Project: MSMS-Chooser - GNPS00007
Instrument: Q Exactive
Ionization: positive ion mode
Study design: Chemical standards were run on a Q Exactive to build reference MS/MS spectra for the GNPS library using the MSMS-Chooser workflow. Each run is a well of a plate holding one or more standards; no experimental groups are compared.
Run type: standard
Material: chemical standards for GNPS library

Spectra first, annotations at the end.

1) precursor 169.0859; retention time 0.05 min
109.065 100 C7H9O+
123.081 51 C8H11O+
81.071 35 C6H9+
111.045 25 C6H7O2+
169.086 20 precursor
127.076 13 C7H11O2+
84.960 11
130.982 11
154.942 9
56.966 7
144.998 6
95.086 5 C7H11+
67.055 5 C5H7+
141.092 5 C8H13O2+
159.013 5
79.055 4 C6H7+
116.967 4
2) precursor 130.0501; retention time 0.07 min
84.045 100 C4H6NO+
116.973 59
130.050 17 precursor
117.980 12
88.113 11
57.936 11
118.968 7
114.957 7
104.949 7
115.965 5
59.941 5

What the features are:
1 (169.0859): Ion C9H13O3+, likely [M+H]+ of C9H12O3; structure open. (p = 0.90).
Chance of each structure for C9H12O3 [M+H]+: 3-methyl-2-(3-oxobutyl)-2H-furan-5-one, CC(=O)CCC1OC(=O)C=C1C, p=18%; 3,5-dimethyl-5-(2-oxopropyl)furan-2-one, CC(=O)CC1(C)C=C(C)C(=O)O1, p=14%; CC(=O)CCC1=C(C)COC1=O (in silico), p=7%; CC(=O)CC1OC(=O)C(C)=C1C (in silico), p=3%; not listed, p=58%
2 (130.0501): Composition C5H8NO3+; not identified further.
Chance of each structure: Pyroglutamic acid, O=C1CCC(C(=O)O)N1 as [M+H]+, p=26%; glutamic acid, NC(CCC(=O)O)C(=O)O as [M+H-H2O]+, p=10%; 4-Oxoproline, O=C1CNC(C(=O)O)C1 as [M+H]+, p=4%; not listed, p=60%
